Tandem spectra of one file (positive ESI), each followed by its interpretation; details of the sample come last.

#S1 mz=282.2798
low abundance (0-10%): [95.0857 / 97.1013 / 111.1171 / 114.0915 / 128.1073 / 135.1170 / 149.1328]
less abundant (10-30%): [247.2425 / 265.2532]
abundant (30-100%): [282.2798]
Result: [M+H]+ of FA 18:1 amide, C18H35NO; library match, given at the level the spectrum supports. The chain is known only by its carbons and double bonds. Retention time: 29.1 min.
Peaks: 282.2798 precursor; 265.2532 C18H33O+ loss of NH3; 247.2425 C18H31+ loss of H2O + NH3; 149.1328 C11H17+; 135.1170 C10H15+; 128.1073 C7H14NO+; 114.0915 C6H12NO+; 111.1171 C8H15+; 97.1013 C7H13+; 95.0857 C7H11+

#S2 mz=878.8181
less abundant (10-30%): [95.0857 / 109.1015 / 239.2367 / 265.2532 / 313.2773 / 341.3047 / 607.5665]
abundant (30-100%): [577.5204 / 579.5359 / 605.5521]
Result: [M+NH4]+ of TG 52:1, C55H104O6 (rule-based lipid annotation). Sum composition; the individual chains are not resolved. Retention time: 29.0 min.
Peaks: 607.5665 C39H75O4+; 605.5521 C39H73O4+; 579.5359 C37H71O4+; 577.5204 C37H69O4+; 341.3047 C21H41O3+; 313.2773 C22H35N+•; 265.2532 C18H33O+; 239.2367 C16H31O+; 109.1015 C8H13+; 95.0857 C7H11+

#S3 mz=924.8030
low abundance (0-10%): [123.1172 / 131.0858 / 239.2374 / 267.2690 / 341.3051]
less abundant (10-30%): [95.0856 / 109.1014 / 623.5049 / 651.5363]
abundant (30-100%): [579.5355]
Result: Level 3: TG 56:6 | C59H102O6 | [M+NH4]+. Retention time: 28.1 min.
Peaks: 651.5363 C43H71O4+; 623.5049 C41H67O4+; 579.5355 C37H71O4+; 341.3051 C21H41O3+; 267.2690 C18H35O+; 239.2374 C16H31O+; 131.0858 C10H11+; 123.1172 C9H15+; 109.1014 C8H13+; 95.0856 C7H11+

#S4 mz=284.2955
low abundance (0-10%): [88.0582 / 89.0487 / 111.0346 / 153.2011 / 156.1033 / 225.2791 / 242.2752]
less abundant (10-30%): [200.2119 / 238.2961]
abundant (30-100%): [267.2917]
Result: The ion is C18H38NO+. Retention time: 28.7 min.

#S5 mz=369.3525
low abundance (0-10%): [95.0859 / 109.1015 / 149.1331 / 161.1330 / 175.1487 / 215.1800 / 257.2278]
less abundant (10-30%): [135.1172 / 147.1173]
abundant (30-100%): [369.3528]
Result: The ion is C27H45+. Retention time: 28.6 min.
Peaks: 369.3528 precursor; 257.2278 C19H29+; 215.1800 C16H23+; 175.1487 C13H19+; 161.1330 C12H17+; 149.1331 C11H17+; 147.1173 C11H15+; 135.1172 C10H15+; 109.1015 C8H13+; 95.0859 C7H11+

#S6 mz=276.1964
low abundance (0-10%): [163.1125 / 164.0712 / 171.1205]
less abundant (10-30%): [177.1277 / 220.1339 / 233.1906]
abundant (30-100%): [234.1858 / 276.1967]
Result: The ion is C17H26NO2+. Retention time: 30.1 min.
Peaks: 276.1967 precursor; 234.1858 C15H24NO+ loss of C2H2O; 233.1906 C16H25O+ loss of HNCO; 220.1339 C13H18NO2+ loss of C4H8; 177.1277 C12H17O+ loss of C5H9NO; 163.1125 C11H15O+

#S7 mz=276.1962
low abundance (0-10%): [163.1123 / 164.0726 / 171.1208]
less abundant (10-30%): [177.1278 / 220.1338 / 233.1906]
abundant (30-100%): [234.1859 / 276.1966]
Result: The ion is C17H26NO2+. Retention time: 29.9 min.
Peaks: 276.1966 precursor; 234.1859 C15H24NO+ loss of C2H2O; 233.1906 C16H25O+ loss of HNCO; 220.1338 C13H18NO2+ loss of C4H8; 177.1278 C12H17O+ loss of C5H9NO; 163.1123 C11H15O+

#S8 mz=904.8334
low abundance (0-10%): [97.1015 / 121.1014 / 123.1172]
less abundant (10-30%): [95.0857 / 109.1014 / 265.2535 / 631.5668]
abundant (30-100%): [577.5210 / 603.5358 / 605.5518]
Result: Level 3: TG 54:2 | C57H106O6 | [M+NH4]+. Sum composition; the individual chains are not resolved. Retention time: 28.8 min.
Peaks: 631.5668 C41H75O4+; 605.5518 C39H73O4+; 603.5358 C39H71O4+; 577.5210 C37H69O4+; 265.2535 C18H33O+; 123.1172 C9H15+; 121.1014 C9H13+; 109.1014 C8H13+; 97.1015 C7H13+; 95.0857 C7H11+

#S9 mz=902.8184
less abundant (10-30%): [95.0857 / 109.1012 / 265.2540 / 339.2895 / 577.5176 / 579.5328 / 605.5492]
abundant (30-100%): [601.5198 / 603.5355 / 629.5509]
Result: Level 3: TG 54:3 | C57H104O6 | [M+NH4]+. Only the total of carbons and double bonds is known. Retention time: 28.5 min.
Peaks: 629.5509 C41H73O4+; 603.5355 C39H71O4+; 601.5198 C39H69O4+; 339.2895 C21H39O3+; 265.2540 C18H33O+; 109.1012 C8H13+; 95.0857 C7H11+

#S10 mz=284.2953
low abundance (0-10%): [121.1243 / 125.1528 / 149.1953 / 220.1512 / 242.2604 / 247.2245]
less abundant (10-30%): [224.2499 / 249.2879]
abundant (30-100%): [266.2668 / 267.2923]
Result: The ion is C18H38NO+. Retention time: 30.0 min.

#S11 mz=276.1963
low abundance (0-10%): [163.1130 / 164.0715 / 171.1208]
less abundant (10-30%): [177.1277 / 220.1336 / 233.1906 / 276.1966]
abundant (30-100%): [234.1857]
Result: The ion is C17H26NO2+. Retention time: 29.1 min.
Peaks: 276.1966 precursor; 234.1857 C15H24NO+ loss of C2H2O; 233.1906 C16H25O+ loss of HNCO; 220.1336 C13H18NO2+ loss of C4H8; 177.1277 C12H17O+ loss of C5H9NO; 164.0715 C9H10NO2+; 163.1130 C11H15O+

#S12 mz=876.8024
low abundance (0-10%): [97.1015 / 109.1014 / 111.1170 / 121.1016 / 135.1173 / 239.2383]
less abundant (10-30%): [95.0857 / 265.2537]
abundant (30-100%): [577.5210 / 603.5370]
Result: triacylglycerol; TG 52:2; C55H102O6; [M+NH4]+. Only the total of carbons and double bonds is known. Retention time: 28.3 min.
Peaks: 603.5370 C39H71O4+; 577.5210 C37H69O4+; 265.2537 C18H33O+; 239.2383 C16H31O+; 135.1173 C10H15+; 121.1016 C9H13+; 111.1170 C8H15+; 109.1014 C8H13+; 97.1015 C7H13+; 95.0857 C7H11+

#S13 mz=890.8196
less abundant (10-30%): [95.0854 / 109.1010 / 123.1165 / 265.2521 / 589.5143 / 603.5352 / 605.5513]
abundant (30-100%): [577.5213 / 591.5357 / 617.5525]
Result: Level 3: TG 53:2 | C56H104O6 | [M+NH4]+. Retention time: 28.6 min.
Peaks: 617.5525 C40H73O4+; 605.5513 C39H73O4+; 603.5352 C39H71O4+; 591.5357 C38H71O4+; 577.5213 C37H69O4+; 123.1165 C9H15+; 109.1010 C8H13+; 95.0854 C7H11+

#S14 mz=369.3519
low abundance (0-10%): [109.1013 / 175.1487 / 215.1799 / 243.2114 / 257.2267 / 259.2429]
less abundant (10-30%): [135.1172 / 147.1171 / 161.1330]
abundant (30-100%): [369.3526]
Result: The ion is C27H45+. Class: Steroids and steroid derivatives. Retention time: 28.4 min.
Peaks: 369.3526 precursor; 259.2429 C19H31+; 257.2267 C19H29+; 243.2114 C18H27+; 215.1799 C16H23+; 175.1487 C13H19+; 161.1330 C12H17+; 147.1171 C11H15+; 135.1172 C10H15+; 109.1013 C8H13+

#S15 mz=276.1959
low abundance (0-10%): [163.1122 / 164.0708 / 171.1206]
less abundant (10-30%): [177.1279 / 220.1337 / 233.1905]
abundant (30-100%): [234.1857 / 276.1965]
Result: The ion is C17H26NO2+. Retention time: 29.3 min.
Peaks: 276.1965 precursor; 234.1857 C15H24NO+ loss of C2H2O; 233.1905 C16H25O+ loss of HNCO; 220.1337 C13H18NO2+ loss of C4H8; 177.1279 C12H17O+ loss of C5H9NO

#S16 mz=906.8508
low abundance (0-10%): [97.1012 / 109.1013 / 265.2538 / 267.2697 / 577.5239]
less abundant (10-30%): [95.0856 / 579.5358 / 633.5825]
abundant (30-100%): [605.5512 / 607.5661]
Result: [M+NH4]+ of TG 54:1, C57H108O6 (rule-based lipid annotation). Retention time: 29.5 min.
Peaks: 633.5825 C41H77O4+; 607.5661 C39H75O4+; 605.5512 C39H73O4+; 579.5358 C37H71O4+; 267.2697 C18H35O+; 265.2538 C18H33O+; 109.1013 C8H13+; 97.1012 C7H13+; 95.0856 C7H11+

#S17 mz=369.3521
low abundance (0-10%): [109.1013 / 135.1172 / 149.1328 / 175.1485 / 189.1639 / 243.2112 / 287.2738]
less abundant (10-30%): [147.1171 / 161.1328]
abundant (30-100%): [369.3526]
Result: The ion is C27H45+. Retention time: 28.8 min.
Peaks: 369.3526 precursor; 287.2738 C21H35+ loss of C6H10; 243.2112 C18H27+; 189.1639 C14H21+; 175.1485 C13H19+; 161.1328 C12H17+; 149.1328 C11H17+; 147.1171 C11H15+; 135.1172 C10H15+; 109.1013 C8H13+

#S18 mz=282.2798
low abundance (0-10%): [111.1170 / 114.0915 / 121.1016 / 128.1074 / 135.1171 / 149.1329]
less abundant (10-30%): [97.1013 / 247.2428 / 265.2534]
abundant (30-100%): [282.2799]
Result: FA 18:1 amide, C18H35NO, [M+H]+ (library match). Double-bond position and branching are not determined. (fatty acid amide). Retention time: 28.7 min.
Peaks: 282.2799 precursor; 265.2534 C18H33O+ loss of NH3; 247.2428 C18H31+ loss of H2O + NH3; 149.1329 C11H17+; 135.1171 C10H15+; 128.1074 C7H14NO+; 121.1016 C9H13+; 114.0915 C6H12NO+; 111.1170 C8H15+; 97.1013 C7H13+

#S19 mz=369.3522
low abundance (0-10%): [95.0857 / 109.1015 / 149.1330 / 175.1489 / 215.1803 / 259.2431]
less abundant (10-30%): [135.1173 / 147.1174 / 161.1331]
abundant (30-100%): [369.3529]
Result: The ion is C27H45+. Class: Steroids and steroid derivatives. Retention time: 28.1 min.
Peaks: 369.3529 precursor; 259.2431 C19H31+; 215.1803 C16H23+; 175.1489 C13H19+; 161.1331 C12H17+; 149.1330 C11H17+; 147.1174 C11H15+; 135.1173 C10H15+; 109.1015 C8H13+; 95.0857 C7H11+

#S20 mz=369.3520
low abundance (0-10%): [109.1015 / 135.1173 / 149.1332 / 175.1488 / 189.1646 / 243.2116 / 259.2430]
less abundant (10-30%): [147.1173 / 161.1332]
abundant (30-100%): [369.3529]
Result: The ion is C27H45+. Class: Steroids and steroid derivatives. Retention time: 29.4 min.
Peaks: 369.3529 precursor; 259.2430 C19H31+; 243.2116 C18H27+; 189.1646 C14H21+; 175.1488 C13H19+; 161.1332 C12H17+; 149.1332 C11H17+; 147.1173 C11H15+; 135.1173 C10H15+; 109.1015 C8H13+

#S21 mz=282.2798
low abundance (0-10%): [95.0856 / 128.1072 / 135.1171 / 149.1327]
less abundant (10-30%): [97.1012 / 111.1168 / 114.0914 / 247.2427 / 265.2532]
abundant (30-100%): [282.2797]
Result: FA 18:1 amide, C18H35NO, [M+H]+ (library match). Double-bond position and branching are not determined. Class: fatty acid amide. Retention time: 28.0 min.
Peaks: 282.2797 precursor; 265.2532 C18H33O+ loss of NH3; 247.2427 C18H31+ loss of H2O + NH3; 149.1327 C11H17+; 135.1171 C10H15+; 128.1072 C7H14NO+; 114.0914 C6H12NO+; 111.1168 C8H15+; 97.1012 C7H13+; 95.0856 C7H11+

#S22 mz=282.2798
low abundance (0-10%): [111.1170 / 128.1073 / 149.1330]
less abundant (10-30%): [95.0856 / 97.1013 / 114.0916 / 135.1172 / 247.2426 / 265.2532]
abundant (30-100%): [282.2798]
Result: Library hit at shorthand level: FA 18:1 amide | C18H35NO | [M+H]+. The chain is known only by its carbons and double bonds. Retention time: 28.4 min.
Peaks: 282.2798 precursor; 265.2532 C18H33O+ loss of NH3; 247.2426 C18H31+ loss of H2O + NH3; 149.1330 C11H17+; 135.1172 C10H15+; 128.1073 C7H14NO+; 114.0916 C6H12NO+; 111.1170 C8H15+; 97.1013 C7H13+; 95.0856 C7H11+

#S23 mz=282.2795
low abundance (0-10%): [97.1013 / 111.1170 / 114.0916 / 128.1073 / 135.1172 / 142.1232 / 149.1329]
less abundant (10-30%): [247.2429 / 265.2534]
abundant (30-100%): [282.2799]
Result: FA 18:1 amide, C18H35NO, [M+H]+ (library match). The chain is known only by its carbons and double bonds. Retention time: 29.6 min.
Peaks: 282.2799 precursor; 265.2534 C18H33O+ loss of NH3; 247.2429 C18H31+ loss of H2O + NH3; 149.1329 C11H17+; 142.1232 C8H16NO+; 135.1172 C10H15+; 128.1073 C7H14NO+; 114.0916 C6H12NO+; 111.1170 C8H15+; 97.1013 C7H13+

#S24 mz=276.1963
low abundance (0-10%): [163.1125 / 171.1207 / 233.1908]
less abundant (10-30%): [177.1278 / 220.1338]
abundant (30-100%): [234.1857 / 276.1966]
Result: The ion is C17H26NO2+. Retention time: 28.8 min.
Peaks: 276.1966 precursor; 234.1857 C15H24NO+ loss of C2H2O; 233.1908 C16H25O+ loss of HNCO; 220.1338 C13H18NO2+ loss of C4H8; 177.1278 C12H17O+ loss of C5H9NO; 163.1125 C11H15O+

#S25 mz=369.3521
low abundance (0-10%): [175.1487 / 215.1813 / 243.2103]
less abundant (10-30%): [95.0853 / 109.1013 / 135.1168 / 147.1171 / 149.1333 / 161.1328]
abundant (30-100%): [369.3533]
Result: The ion is C27H45+. Retention time: 28.2 min.
Peaks: 369.3533 precursor; 243.2103 C18H27+; 175.1487 C13H19+; 161.1328 C12H17+; 149.1333 C11H17+; 147.1171 C11H15+; 135.1168 C10H15+; 109.1013 C8H13+; 95.0853 C7H11+

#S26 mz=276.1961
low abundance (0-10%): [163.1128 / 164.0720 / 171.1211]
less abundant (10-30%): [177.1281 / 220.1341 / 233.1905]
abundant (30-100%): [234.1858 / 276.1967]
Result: The ion is C17H26NO2+. Retention time: 29.6 min.
Peaks: 276.1967 precursor; 234.1858 C15H24NO+ loss of C2H2O; 233.1905 C16H25O+ loss of HNCO; 220.1341 C13H18NO2+ loss of C4H8; 177.1281 C12H17O+ loss of C5H9NO

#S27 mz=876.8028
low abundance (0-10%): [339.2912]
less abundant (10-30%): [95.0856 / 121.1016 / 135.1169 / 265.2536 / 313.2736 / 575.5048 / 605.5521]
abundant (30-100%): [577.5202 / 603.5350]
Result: Level 3: TG 52:2 | C55H102O6 | [M+NH4]+. Retention time: 28.5 min.
Peaks: 605.5521 C39H73O4+; 603.5350 C39H71O4+; 577.5202 C37H69O4+; 575.5048 C37H67O4+; 339.2912 C21H39O3+; 313.2736 C19H37O3+; 265.2536 C18H33O+; 135.1169 C10H15+; 121.1016 C9H13+; 95.0856 C7H11+

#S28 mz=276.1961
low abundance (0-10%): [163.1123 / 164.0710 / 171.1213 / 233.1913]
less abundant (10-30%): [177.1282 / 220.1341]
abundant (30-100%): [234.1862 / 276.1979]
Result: The ion is C17H26NO2+. Retention time: 27.7 min.
Peaks: 276.1979 precursor; 234.1862 C15H24NO+ loss of C2H2O; 233.1913 C16H25O+ loss of HNCO; 220.1341 C13H18NO2+ loss of C4H8; 177.1282 C12H17O+ loss of C5H9NO; 163.1123 C11H15O+

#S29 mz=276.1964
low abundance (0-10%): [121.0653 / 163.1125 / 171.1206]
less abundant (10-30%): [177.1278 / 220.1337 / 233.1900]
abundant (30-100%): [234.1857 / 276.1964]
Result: The ion is C17H26NO2+. Retention time: 30.3 min.
Peaks: 276.1964 precursor; 234.1857 C15H24NO+ loss of C2H2O; 233.1900 C16H25O+ loss of HNCO; 220.1337 C13H18NO2+ loss of C4H8; 177.1278 C12H17O+ loss of C5H9NO; 163.1125 C11H15O+

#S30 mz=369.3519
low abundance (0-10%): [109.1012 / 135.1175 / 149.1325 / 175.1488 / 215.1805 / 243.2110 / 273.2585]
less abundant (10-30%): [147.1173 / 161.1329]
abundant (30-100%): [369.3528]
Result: The ion is C27H45+. Class: Steroids and steroid derivatives. Retention time: 29.1 min.
Peaks: 369.3528 precursor; 273.2585 C20H33+ loss of C7H12; 243.2110 C18H27+; 215.1805 C16H23+; 175.1488 C13H19+; 161.1329 C12H17+; 149.1325 C11H17+; 147.1173 C11H15+; 135.1175 C10H15+; 109.1012 C8H13+

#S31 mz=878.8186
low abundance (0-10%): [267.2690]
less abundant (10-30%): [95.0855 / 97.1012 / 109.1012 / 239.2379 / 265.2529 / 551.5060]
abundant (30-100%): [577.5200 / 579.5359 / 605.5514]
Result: Level 3: TG 52:1 | C55H104O6 | [M+NH4]+. Sum composition; the individual chains are not resolved. Retention time: 28.9 min.
Peaks: 605.5514 C39H73O4+; 579.5359 C37H71O4+; 577.5200 C37H69O4+; 551.5060 C35H67O4+; 267.2690 C18H35O+; 265.2529 C18H33O+; 239.2379 C16H31O+; 109.1012 C8H13+; 97.1012 C7H13+; 95.0855 C7H11+

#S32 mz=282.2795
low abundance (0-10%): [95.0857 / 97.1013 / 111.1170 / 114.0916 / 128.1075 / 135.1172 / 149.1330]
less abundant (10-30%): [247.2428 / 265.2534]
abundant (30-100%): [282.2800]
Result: Lipid FA 18:1 amide (C18H35NO, [M+H]+), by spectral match. (fatty acid amide). Retention time: 27.7 min.
Peaks: 282.2800 precursor; 265.2534 C18H33O+ loss of NH3; 247.2428 C18H31+ loss of H2O + NH3; 149.1330 C11H17+; 135.1172 C10H15+; 128.1075 C7H14NO+; 114.0916 C6H12NO+; 111.1170 C8H15+; 97.1013 C7H13+; 95.0857 C7H11+

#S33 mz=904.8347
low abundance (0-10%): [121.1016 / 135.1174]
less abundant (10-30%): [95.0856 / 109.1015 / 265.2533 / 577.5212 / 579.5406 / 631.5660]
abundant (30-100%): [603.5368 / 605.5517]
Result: Level 3: TG 54:2 | C57H106O6 | [M+NH4]+. Retention time: 29.0 min.
Peaks: 631.5660 C41H75O4+; 605.5517 C39H73O4+; 603.5368 C39H71O4+; 577.5212 C37H69O4+; 265.2533 C18H33O+; 135.1174 C10H15+; 121.1016 C9H13+; 109.1015 C8H13+; 95.0856 C7H11+

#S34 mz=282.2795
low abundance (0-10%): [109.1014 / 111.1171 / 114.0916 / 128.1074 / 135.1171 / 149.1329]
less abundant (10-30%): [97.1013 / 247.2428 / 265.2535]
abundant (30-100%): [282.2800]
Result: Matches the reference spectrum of FA 18:1 amide: C18H35NO, ion [M+H]+. Double-bond position and branching are not determined. Retention time: 29.4 min.
Peaks: 282.2800 precursor; 265.2535 C18H33O+ loss of NH3; 247.2428 C18H31+ loss of H2O + NH3; 149.1329 C11H17+; 135.1171 C10H15+; 128.1074 C7H14NO+; 114.0916 C6H12NO+; 111.1171 C8H15+; 109.1014 C8H13+; 97.1013 C7H13+

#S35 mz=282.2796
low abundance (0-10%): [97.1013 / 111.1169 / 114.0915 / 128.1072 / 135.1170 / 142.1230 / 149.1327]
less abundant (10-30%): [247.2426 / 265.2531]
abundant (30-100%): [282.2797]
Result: [M+H]+ of FA 18:1 amide, C18H35NO; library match, given at the level the spectrum supports. Double-bond position and branching are not determined. Retention time: 29.8 min.
Peaks: 282.2797 precursor; 265.2531 C18H33O+ loss of NH3; 247.2426 C18H31+ loss of H2O + NH3; 149.1327 C11H17+; 142.1230 C8H16NO+; 135.1170 C10H15+; 128.1072 C7H14NO+; 114.0915 C6H12NO+; 111.1169 C8H15+; 97.1013 C7H13+

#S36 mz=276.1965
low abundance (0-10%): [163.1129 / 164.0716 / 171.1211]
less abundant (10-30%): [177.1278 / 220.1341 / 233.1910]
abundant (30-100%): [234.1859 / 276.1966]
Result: The ion is C17H26NO2+. Retention time: 29.8 min.
Peaks: 276.1966 precursor; 234.1859 C15H24NO+ loss of C2H2O; 233.1910 C16H25O+ loss of HNCO; 220.1341 C13H18NO2+ loss of C4H8; 177.1278 C12H17O+ loss of C5H9NO

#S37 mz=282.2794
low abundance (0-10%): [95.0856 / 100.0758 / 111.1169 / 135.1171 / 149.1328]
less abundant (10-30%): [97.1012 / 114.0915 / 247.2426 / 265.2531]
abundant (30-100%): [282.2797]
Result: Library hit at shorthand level: FA 18:1 amide | C18H35NO | [M+H]+. Retention time: 27.9 min.
Peaks: 282.2797 precursor; 265.2531 C18H33O+ loss of NH3; 247.2426 C18H31+ loss of H2O + NH3; 149.1328 C11H17+; 135.1171 C10H15+; 114.0915 C6H12NO+; 111.1169 C8H15+; 100.0758 C5H10NO+; 97.1012 C7H13+; 95.0856 C7H11+

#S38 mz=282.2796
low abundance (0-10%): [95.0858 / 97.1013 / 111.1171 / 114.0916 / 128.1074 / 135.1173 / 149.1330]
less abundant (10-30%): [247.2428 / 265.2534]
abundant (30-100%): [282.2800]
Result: [M+H]+ of FA 18:1 amide, C18H35NO; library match, given at the level the spectrum supports. (fatty acid amide). Retention time: 30.2 min.
Peaks: 282.2800 precursor; 265.2534 C18H33O+ loss of NH3; 247.2428 C18H31+ loss of H2O + NH3; 149.1330 C11H17+; 135.1173 C10H15+; 128.1074 C7H14NO+; 114.0916 C6H12NO+; 111.1171 C8H15+; 97.1013 C7H13+; 95.0858 C7H11+

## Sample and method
Species: Homo sapiens
Mass spectrometer: LTQ Orbitrap Velos
Study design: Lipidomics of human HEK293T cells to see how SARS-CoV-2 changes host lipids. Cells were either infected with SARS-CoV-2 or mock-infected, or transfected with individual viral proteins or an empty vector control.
Strain: HEK293T-ACE2
Material: cells
Treatment: mock infection
Project: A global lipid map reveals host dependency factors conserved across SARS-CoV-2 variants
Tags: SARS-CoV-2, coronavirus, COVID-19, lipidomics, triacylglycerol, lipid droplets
